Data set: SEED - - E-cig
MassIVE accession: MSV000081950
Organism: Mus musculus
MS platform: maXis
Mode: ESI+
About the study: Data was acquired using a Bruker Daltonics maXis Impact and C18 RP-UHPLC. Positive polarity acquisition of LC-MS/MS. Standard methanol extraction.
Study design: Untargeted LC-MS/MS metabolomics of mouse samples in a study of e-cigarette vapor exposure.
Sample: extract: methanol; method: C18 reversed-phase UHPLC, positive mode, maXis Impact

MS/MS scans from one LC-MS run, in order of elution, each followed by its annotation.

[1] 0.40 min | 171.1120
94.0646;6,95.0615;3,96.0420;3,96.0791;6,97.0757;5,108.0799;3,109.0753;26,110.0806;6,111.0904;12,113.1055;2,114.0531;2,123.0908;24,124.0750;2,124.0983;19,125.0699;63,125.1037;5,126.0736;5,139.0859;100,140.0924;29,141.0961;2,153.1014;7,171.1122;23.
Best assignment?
The ion is C8H15N2O2+. Estimated probability 0.99.
Peak formulas, by exact mass: 94.0646 C6H8N+ (loss of C2H7NO2); 97.0757 C5H9N2+ (loss of C3H6O2); 109.0753 C6H9N2+ (loss of C2H6O2); 111.0904 C6H11N2+ (loss of C2H4O2); 123.0908 C7H11N2+ (loss of CH4O2); 125.0699 C6H9N2O+ (loss of C2H6O); 139.0859 C7H11N2O+ (loss of CH4O); 153.1014 C8H13N2O+ (loss of H2O); 171.1122 precursor

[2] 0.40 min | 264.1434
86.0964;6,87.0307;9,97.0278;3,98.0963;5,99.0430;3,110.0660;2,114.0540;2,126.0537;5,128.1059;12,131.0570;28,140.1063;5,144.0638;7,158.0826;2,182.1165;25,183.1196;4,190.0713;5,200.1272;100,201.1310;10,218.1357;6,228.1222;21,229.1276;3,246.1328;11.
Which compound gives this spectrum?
C11H22NO6+; most likely C11H21NO6 as [M+H]+. No structure assigned. Estimated probability 0.99.
Chance of each structure for C11H21NO6 [M+H]+: 0.19 CC(C)CC(NCC(=O)C(O)C(O)CO)C(=O)O; 0.16 CC(C)CC(NCC1(O)OCC(O)C1O)C(=O)O (in silico); 0.65 not listed
Peak formulas, by exact mass: 86.0964 C5H12N+; 98.0963 C6H12N+; 126.0537 C6H8NO2+; 128.1059 C7H14NO+; 140.1063 C8H14NO+; 144.0638 C6H10NO3+; 182.1165 C10H16NO2+ (loss of CH6O4); 200.1272 C10H18NO3+ (loss of CH2O2 + H2O); 228.1222 C11H18NO4+ (loss of 2 H2O); 246.1328 C11H20NO5+ (loss of H2O)

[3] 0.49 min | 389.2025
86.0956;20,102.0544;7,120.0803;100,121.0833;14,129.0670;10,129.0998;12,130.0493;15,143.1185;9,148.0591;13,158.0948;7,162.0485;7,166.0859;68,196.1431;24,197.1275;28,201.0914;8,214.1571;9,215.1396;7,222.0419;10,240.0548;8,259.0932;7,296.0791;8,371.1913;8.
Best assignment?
C16H29N4O7+; most likely C16H28N4O7 as [M+H]+. No structure assigned. Estimated probability 0.91.
Peak formulas, by exact mass: 86.0956 C5H12N+; 102.0544 C4H8NO2+; 120.0803 C8H10N+; 130.0493 C5H8NO3+; 148.0591 C5H10NO4+; 158.0948 C11H12N+; 166.0859 C9H12NO2+; 196.1431 C10H18N3O+; 197.1275 C10H17N2O2+; 214.1571 C15H20N+; 371.1913 C16H27N4O6+ (loss of H2O)

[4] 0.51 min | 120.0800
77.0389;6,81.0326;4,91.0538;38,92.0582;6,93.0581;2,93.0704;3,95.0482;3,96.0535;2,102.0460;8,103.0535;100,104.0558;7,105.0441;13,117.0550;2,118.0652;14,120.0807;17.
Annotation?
The ion is C8H10N+. Estimated probability 1.00.
Peak formulas, by exact mass: 77.0389 C6H5+ (loss of C2H5N); 91.0538 C7H7+ (loss of CH3N); 103.0535 C8H7+ (loss of NH3); 120.0807 precursor

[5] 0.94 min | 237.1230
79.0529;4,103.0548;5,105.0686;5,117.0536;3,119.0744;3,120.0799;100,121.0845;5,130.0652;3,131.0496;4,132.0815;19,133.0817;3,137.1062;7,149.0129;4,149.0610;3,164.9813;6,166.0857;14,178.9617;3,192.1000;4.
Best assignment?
C12H17N2O3+; most likely C12H16N2O3 as [M+H]+. No structure assigned. Estimated probability 0.93.
Chance of each structure for C12H16N2O3 [M+H]+: 0.14 2-(ethylcarbamoylamino)-3-phenylpropanoic acid, CCNC(=O)NC(Cc1ccccc1)C(=O)O; 0.11 Ala-phe, CC(N)C(=O)NC(Cc1ccccc1)C(=O)O; 0.05 beta-Ala-Phe, NCCC(=O)NC(Cc1ccccc1)C(=O)O; 0.70 not listed
Peak formulas, by exact mass: 105.0686 C8H9+; 120.0799 C8H10N+; 137.1062 C8H13N2+; 166.0857 C9H12NO2+ (loss of C3H5NO); 192.1000 C11H14NO2+ (loss of CH3NO)

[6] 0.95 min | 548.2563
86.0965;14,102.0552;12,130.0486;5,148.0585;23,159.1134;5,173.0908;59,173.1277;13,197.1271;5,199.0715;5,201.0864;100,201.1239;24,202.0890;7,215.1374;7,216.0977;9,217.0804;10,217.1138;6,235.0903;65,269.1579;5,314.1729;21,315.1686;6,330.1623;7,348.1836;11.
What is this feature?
C22H38N5O11+; most likely C22H37N5O11 as [M+H]+. No structure assigned. Estimated probability 0.95.
Peak formulas, by exact mass: 86.0965 C5H12N+; 102.0552 C4H8NO2+; 130.0486 C5H8NO3+; 173.0908 C7H13N2O3+; 173.1277 C8H17N2O2+; 197.1271 C10H17N2O2+; 201.0864 C8H13N2O4+; 201.1239 C12H15N3+•; 215.1374 C10H19N2O3+; 217.0804 C8H13N2O5+; 235.0903 C8H15N2O6+; 314.1729 C19H24NO3+; 330.1623 C14H24N3O6+; 348.1836 C13H26N5O6+

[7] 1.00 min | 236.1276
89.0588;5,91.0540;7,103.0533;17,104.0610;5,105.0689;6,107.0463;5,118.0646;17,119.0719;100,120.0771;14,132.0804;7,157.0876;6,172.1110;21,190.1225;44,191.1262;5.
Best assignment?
C13H18NO3+; most likely C13H17NO3 as [M+H]+. No structure assigned. Estimated probability 0.93.
Chance of each structure for C13H17NO3 [M+H]+: 0.19 CC(=O)C(C)NC(Cc1ccccc1)C(=O)O (in silico); 0.81 not listed
Peak formulas, by exact mass: 91.0540 C7H7+; 103.0533 C8H7+; 105.0689 C8H9+; 118.0646 C8H8N+; 119.0719 C8H9N+•; 132.0804 C9H10N+; 172.1110 C12H14N+ (loss of CH2O2 + H2O)

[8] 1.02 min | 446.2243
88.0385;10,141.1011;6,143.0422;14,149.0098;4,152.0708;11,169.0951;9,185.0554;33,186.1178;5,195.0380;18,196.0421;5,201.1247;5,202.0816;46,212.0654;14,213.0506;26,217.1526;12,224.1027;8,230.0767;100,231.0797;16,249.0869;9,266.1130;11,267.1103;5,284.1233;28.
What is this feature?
C18H32N5O8+; most likely C18H31N5O8 as [M+H]+. No structure assigned. Estimated probability 0.93.
Chance of each structure for C18H31N5O8 [M+H]+: 0.18 CC(C)C(NC(=O)C(NC(=O)C(CC(N)=O)NC(=O)C(N)CC(=O)O)C(C)C)C(=O)O (in silico); 0.82 not listed
Peak formulas, by exact mass: 88.0385 C3H6NO2+; 141.1011 C7H13N2O+; 185.0554 C7H9N2O4+; 195.0380 C8H7N2O4+; 202.0816 C7H12N3O4+; 212.0654 C8H10N3O4+; 217.1526 C10H21N2O3+; 267.1103 C16H15N2O2+; 284.1233 C12H18N3O5+

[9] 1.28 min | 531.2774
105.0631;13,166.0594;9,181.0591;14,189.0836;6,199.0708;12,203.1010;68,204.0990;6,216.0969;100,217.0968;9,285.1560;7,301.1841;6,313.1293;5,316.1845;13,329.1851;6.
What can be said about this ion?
C22H39N6O9+; most likely C22H38N6O9 as [M+H]+. No structure assigned. Estimated probability 0.98.
Peak formulas, by exact mass: 166.0594 C7H8N3O2+; 181.0591 C8H9N2O3+; 203.1010 C8H15N2O4+; 216.0969 C8H14N3O4+; 217.0968 C12H13N2O2+; 301.1841 C13H25N4O4+; 316.1845 C14H26N3O5+; 329.1851 C19H25N2O3+

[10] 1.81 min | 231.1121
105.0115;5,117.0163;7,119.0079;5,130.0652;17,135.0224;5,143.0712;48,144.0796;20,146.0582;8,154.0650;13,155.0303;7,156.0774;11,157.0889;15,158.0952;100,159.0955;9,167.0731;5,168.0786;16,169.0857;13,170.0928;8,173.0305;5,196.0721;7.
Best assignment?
Tentative composition C13H15N2O2+. Another ion of the same compound would help confirm this. Estimated probability 0.66.
Peak formulas, by exact mass: 130.0652 C9H8N+; 143.0712 C10H9N+•; 144.0796 C10H10N+ (loss of C3H5NO2); 146.0582 C9H8NO+ (loss of C4H7NO); 154.0650 C11H8N+ (loss of C2H7NO2); 158.0952 C11H12N+ (loss of C2H3NO2)

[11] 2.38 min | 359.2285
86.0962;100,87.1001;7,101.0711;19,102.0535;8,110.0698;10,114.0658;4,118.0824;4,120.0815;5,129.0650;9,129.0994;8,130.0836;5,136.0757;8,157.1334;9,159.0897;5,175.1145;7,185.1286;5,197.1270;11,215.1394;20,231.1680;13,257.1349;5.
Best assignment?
C16H31N4O5+; most likely C16H30N4O5 as [M+H]+. No structure assigned. Estimated probability 0.95.
Chance of each structure for C16H30N4O5 [M+H]+: 0.04 Gln-Leu-Val, CC(C)CC(NC(=O)C(N)CCC(N)=O)C(=O)NC(C(=O)O)C(C)C; 0.04 CC(C)CC(NC(=O)C(C)NC(=O)CN)C(=O)NC(C(=O)O)C(C)C (in silico); 0.04 Gln-Ile-Val, CCC(C)C(NC(=O)C(N)CCC(N)=O)C(=O)NC(C(=O)O)C(C)C; 0.88 not listed
Peak formulas, by exact mass: 86.0962 C5H12N+; 101.0711 C4H9N2O+; 102.0535 C4H8NO2+; 110.0698 C5H8N3+; 114.0658 C4H8N3O+; 129.0650 C5H9N2O2+; 136.0757 C8H10NO+; 157.1334 C8H17N2O+; 159.0897 C10H11N2+; 197.1270 C10H17N2O2+; 215.1394 C13H17N3+•; 231.1680 C11H23N2O3+

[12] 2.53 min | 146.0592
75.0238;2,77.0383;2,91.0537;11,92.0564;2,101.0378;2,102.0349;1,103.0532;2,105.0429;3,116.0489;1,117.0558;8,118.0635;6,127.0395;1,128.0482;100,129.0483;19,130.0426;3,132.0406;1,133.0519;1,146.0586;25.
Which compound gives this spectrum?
The ion is C9H8NO+. May be an in-source fragment. Estimated probability 1.00.
Peak formulas, by exact mass: 91.0537 C7H7+ (loss of C2HNO); 118.0635 C8H8N+ (loss of CO); 128.0482 C9H6N+ (loss of H2O); 146.0586 precursor
